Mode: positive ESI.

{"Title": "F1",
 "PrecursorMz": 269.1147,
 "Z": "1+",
 "peakList": [[269.115, 100, "C15H18NaO3+ precursor"], [131.049, 13, "C9H7O+ (C6H11NaO2 lost)"], [121.065, 8, "C8H9O+ (C7H9NaO2 lost)"], [121.101, 3, "C9H13+ (C6H5NaO3 lost)"], [251.107, 3], [233.154, 3], [251.164, 3], [123.080, 3, "C8H11O+ (C7H7NaO2 lost)"], [233.096, 3], [107.086, 2, "C8H11+ (C7H7NaO3 lost)"]]}
Call: The ion is C15H18NaO3+. This ion alone may not settle the call. Estimated probability 0.98. RT 515 s.

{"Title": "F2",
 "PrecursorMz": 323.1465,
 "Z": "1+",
 "peakList": [[263.089, 100, "C12H16NaO5+ (C3H8O lost)"], [323.147, 64, "C15H24NaO6+ precursor"], [181.047, 62, "C7H10NaO4+ (C8H14O2 lost)"], [139.037, 61, "C5H8NaO3+ (C10H16O3 lost)"], [207.100, 42, "C10H16NaO3+ (C5H8O3 lost)"], [219.099, 38, "C11H16NaO3+ (C4H8O3 lost)"], [180.039, 31], [137.021, 26, "C5H6NaO3+ (C10H18O3 lost)"], [191.105, 14, "C10H16NaO2+ (C5H8O4 lost)"], [93.031, 14, "C4H6NaO+"]]}
Call: Likely formula C15H24O6 ([M+Na]+, ion C15H24NaO6+). Estimated probability 0.94. RT 518 s.

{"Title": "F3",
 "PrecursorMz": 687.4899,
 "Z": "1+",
 "peakList": [[117.091, 100, "C6H13O2+"], [103.076, 96, "C5H11O2+"], [161.118, 32, "C8H17O3+"], [115.075, 31, "C6H11O2+"], [89.060, 30, "C4H9O2+"], [101.060, 25, "C5H9O2+"], [175.133, 22, "C9H19O3+"], [447.348, 19], [101.097, 8, "C6H13O+"], [219.160, 6, "C11H23O4+"]]}
Call: The ion is C34H71O13+. This ion alone may not settle the call. Estimated probability 0.92. RT 535 s.

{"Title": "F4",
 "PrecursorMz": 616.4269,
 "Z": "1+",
 "peakList": [[87.044, 100, "C4H7O2+"], [101.060, 93, "C5H9O2+"], [117.055, 36, "C5H9O3+"], [89.060, 36, "C4H9O2+"], [103.075, 34, "C5H11O2+"], [147.102, 16, "C7H15O3+"], [115.076, 15, "C6H11O2+"], [117.091, 15, "C6H13O2+"], [133.086, 11, "C6H13O3+"], [161.118, 7, "C8H17O3+"]]}
Call: Likely formula C29H58O12 ([M+NH4]+, ion C29H62NO12+). Estimated probability 0.94. RT 524 s.
Candidates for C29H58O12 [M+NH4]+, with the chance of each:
- 9% CCCCCCOCCOCCOCCOCCOCCOCCOCCOCCOCCOCCC(=O)OCC
- 6% CCCCCCCOCCOCCOCCOCCOCCOCCOCCOCCOCCOCCC(=O)OC
- 85% other

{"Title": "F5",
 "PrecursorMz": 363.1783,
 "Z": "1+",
 "peakList": [[363.178, 100, "C18H28NaO6+ precursor"], [275.162, 12, "C15H24NaO3+ (C3H4O3 lost)"], [345.168, 4, "C18H26NaO5+ (H2O lost)"], [209.080, 3, "C9H14NaO4+ (C9H14O2 lost)"], [317.173, 2, "C17H26NaO4+ (CH2O2 lost)"], [119.086, 2, "C9H11+"], [303.159, 2, "C18H23O4+ (H5NaO2 lost)"], [90.977, 2], [205.085, 1, "C10H14NaO3+ (C8H14O3 lost)"], [151.075, 1, "C9H11O2+"]]}
Call: Likely formula C18H28O6 ([M+Na]+, ion C18H28NaO6+). Estimated probability 0.93. RT 532 s.
Candidates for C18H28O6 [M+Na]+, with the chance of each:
- 30% 11-dehydro-2,3-dinor-TXB2 (LMFA03030013), CCCCCC(O)C=CC1OC(=O)CC(O)C1CC=CCC(=O)O
- 70% other

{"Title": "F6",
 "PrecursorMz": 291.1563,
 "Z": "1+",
 "peakList": [[291.157, 100, "C15H24NaO4+ precursor"], [164.084, 12, "C10H12O2+•"], [146.073, 12, "C10H10O+•"], [123.080, 6, "C8H11O+ (C7H13NaO3 lost)"], [157.101, 4, "C12H13+ (C3H11NaO4 lost)"], [273.182, 3], [273.149, 3], [145.102, 3, "C11H13+ (C4H11NaO4 lost)"], [187.148, 3, "C14H19+ (CH5NaO4 lost)"], [227.143, 3]]}
Call: The ion is C15H24NaO4+. This ion alone may not settle the call. Estimated probability 0.91. RT 520 s.

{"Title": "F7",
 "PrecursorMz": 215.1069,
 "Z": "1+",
 "peakList": [[215.107, 100, "C14H15O2+ precursor"], [187.112, 99, "C13H15O+ (CO lost)"], [159.081, 66, "C11H11O+ (C3H4O lost)"], [159.117, 55, "C12H15+ (C2O2 lost)"], [172.089, 48, "C12H12O+•"], [169.102, 45, "C13H13+ (CH2O2 lost)"], [197.096, 30, "C14H13O+ (H2O lost)"], [173.096, 17, "C12H13O+ (C2H2O lost)"], [154.078, 10], [156.094, 8]]}
Call: The ion is C14H15O2+. Estimated probability 1.00. RT 557 s.

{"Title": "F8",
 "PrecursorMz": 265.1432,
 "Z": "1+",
 "peakList": [[149.060, 100, "C9H9O2+ (C6H12O2 lost)"], [265.143, 95, "C15H21O4+ precursor"], [247.133, 85, "C15H19O3+ (H2O lost)"], [219.138, 83, "C14H19O2+ (CH2O2 lost)"], [137.096, 58, "C9H13O+ (C6H8O3 lost)"], [247.170, 55], [159.117, 40, "C12H15+ (C3H6O4 lost)"], [99.044, 38, "C5H7O2+ (C10H14O2 lost)"], [95.086, 30, "C7H11+ (C8H10O4 lost)"], [219.175, 28]]}
Call: The ion is C15H21O4+. Likely class: Organooxygen compounds. Estimated probability 1.00. RT 519 s.

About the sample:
Species: Pseudo-nitzschia subpacifica
Instrument: Q-Exactive
Sample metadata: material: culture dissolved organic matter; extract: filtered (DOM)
Study: Pseudonitzschia Metabolomes
